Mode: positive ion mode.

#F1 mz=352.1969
strong (>30%): 352.201 [precursor] 174.113 [C8H16NO3+]
medium (5-30%): 335.124 188.128 [C9H18NO3+] 188.092 [C8H14NO4+] 170.082 [C8H12NO3+] 156.102 [C8H14NO2+] 128.071 [C6H10NO2+] 126.055 [C6H8NO2+] 116.071 [C5H10NO2+] 112.076 [C6H10NO+] 111.044 [C6H7O2+] 100.076 [C5H10NO+] 99.044 [C5H7O2+] 98.060 [C5H8NO+] 88.076 [C4H10NO+] 85.029 [C4H5O2+] 83.049 [C5H7O+]
Interpretation: Ion formula C15H30NO8+; adduct and structure open. Likely class: Organooxygen compounds. RT = 57 s

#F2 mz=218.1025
strong (>30%): 138.055 [C7H8NO2+ loss of C2H8O3] 126.055 [C6H8NO2+ loss of C3H8O3]
medium (5-30%): 218.101 [precursor] 200.092 [C9H14NO4+ loss of H2O] 182.081 [C9H12NO3+ loss of 2 H2O] 168.066 [C8H10NO3+ loss of CH6O2] 158.081 [C7H12NO3+ loss of C2H4O2] 144.066 [C6H10NO3+ loss of C3H6O2] 141.055 [C7H9O3+ loss of C2H7NO2] 140.071 [C7H10NO2+ loss of C2H6O3] 111.044 [C6H7O2+] 108.044 [C6H6NO+] 99.044 [C5H7O2+] 98.060 [C5H8NO+] 96.044 [C5H6NO+] 85.029 [C4H5O2+] 84.045 [C4H6NO+] 83.049 [C5H7O+]
Interpretation: Ion formula C9H16NO5+; adduct and structure open. RT = 54 s

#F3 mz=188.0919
strong (>30%): 128.071 [C6H10NO2+ loss of C2H4O2] 126.055 [C6H8NO2+ loss of C2H6O2] 111.044 [C6H7O2+ loss of C2H7NO2] 84.045 [C4H6NO+]
medium (5-30%): 188.092 [precursor] 170.081 [C8H12NO3+ loss of H2O] 156.066 [C7H10NO3+ loss of CH4O] 152.071 [C8H10NO2+ loss of 2 H2O] 146.081 [C6H12NO3+ loss of C2H2O] 129.055 [C6H9O3+ loss of C2H5NO] 114.055 [C5H8NO2+ loss of C3H6O2] 110.060 [C6H8NO+ loss of C2H6O3] 100.076 [C5H10NO+ loss of C3H4O3] 98.060 [C5H8NO+ loss of C3H6O3] 86.060 [C4H8NO+] 85.029 [C4H5O2+] 83.049 [C5H7O+] 82.065 [C5H8N+]
Interpretation: Ion formula C8H14NO4+; adduct and structure open. Likely class: Organooxygen compounds. Possibly formed in the source. RT = 58 s

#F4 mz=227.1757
strong (>30%): 227.175 [precursor] 209.165 [C12H21N2O+ loss of H2O] 100.112 [C6H14N+]
weak (<5%): 210.077 209.129 209.094 182.082 181.098 167.107 [C10H15O2+ loss of C2H8N2] 160.069 157.097 149.097 139.087 128.042 117.139 111.044 85.029 83.086
Interpretation: Ion formula C12H23N2O2+; adduct and structure open. RT = 59 s

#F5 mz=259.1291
strong (>30%): 259.130 [precursor] 100.112 [C6H14N+]
medium (5-30%): 244.106 [C10H16N2O5+•] 241.118 [C11H17N2O4+ loss of H2O] 227.175 213.088 [C9H13N2O4+ loss of C2H6O] 210.149 209.165 199.109 184.084 [C8H12N2O3+•] 141.055 [C7H9O3+] 128.071 [C6H10NO2+] 117.139 111.044 [C6H7O2+] 110.060 [C6H8NO+]
weak (<5%): 223.109 [C11H15N2O3+ loss of 2 H2O] 95.049 [C6H7O+] 84.081 [C5H10N+]
Interpretation: Ion C11H19N2O5+, likely [M+H]+ of C11H18N2O5; structure open. RT = 55 s

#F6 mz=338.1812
strong (>30%): 338.183 [precursor] 174.113 [C8H16NO3+] 160.097 [C7H14NO3+] 118.086 [C5H12NO2+] 98.060 [C5H8NO+] 88.076 [C4H10NO+]
medium (5-30%): 320.170 [C14H26NO7+ loss of H2O] 306.155 [C13H24NO7+ loss of CH4O] 302.123 142.086 [C7H12NO2+] 132.102 [C6H14NO2+] 130.086 [C6H12NO2+] 129.055 [C6H9O3+] 126.055 [C6H8NO2+] 121.029 [C7H5O2+] 112.076 [C6H10NO+] 85.029 [C4H5O2+] 83.049 [C5H7O+]
Interpretation: Ion formula C14H28NO8+; adduct and structure open. RT = 55 s

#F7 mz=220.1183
strong (>30%): 188.092 [C8H14NO4+ loss of CH4O] 170.081 [C8H12NO3+ loss of CH6O2] 128.071 [C6H10NO2+ loss of C3H8O3] 126.055 [C6H8NO2+ loss of C3H10O3] 111.044 [C6H7O2+] 110.060 [C6H8NO+] 85.029 [C4H5O2+] 84.045 [C4H6NO+] 83.049 [C5H7O+]
medium (5-30%): 202.107 [C9H16NO4+ loss of H2O] 160.097 [C7H14NO3+ loss of C2H4O2] 152.071 [C8H10NO2+ loss of CH8O3] 146.081 [C6H12NO3+ loss of C3H6O2] 142.086 [C7H12NO2+ loss of C2H6O3] 129.055 [C6H9O3+ loss of C3H9NO2] 100.076 [C5H10NO+] 86.060 [C4H8NO+] 82.065 [C5H8N+]
Interpretation: Ion C9H18NO5+, likely [M+H]+ of C9H17NO5; structure open. Likely class: Organooxygen compounds. RT = 60 s

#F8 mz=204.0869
strong (>30%): 126.055 [C6H8NO2+ loss of C2H6O3] 84.045 [C4H6NO+]
medium (5-30%): 204.086 [precursor] 187.086 172.060 [C7H10NO4+ loss of CH4O] 162.076 [C6H12NO4+ loss of C2H2O] 154.050 [C7H8NO3+ loss of CH6O2] 144.066 [C6H10NO3+ loss of C2H4O2] 138.055 [C7H8NO2+ loss of CH6O3] 113.023 [C5H5O3+ loss of C3H9NO2] 104.071 [C4H10NO2+] 98.060 [C5H8NO+]
weak (<5%): 186.077 [C8H12NO4+ loss of H2O] 168.066 [C8H10NO3+ loss of 2 H2O] 158.081 [C7H12NO3+ loss of CH2O2] 111.044 97.065 83.049 [C5H7O+]
Interpretation: Ion formula C8H14NO5+; adduct and structure open. Possibly formed in the source. RT = 56 s

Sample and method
Source given for the study: Ocean Environmental Samples
Acquired on: Q Exactive
Method: Q Exactive
Title: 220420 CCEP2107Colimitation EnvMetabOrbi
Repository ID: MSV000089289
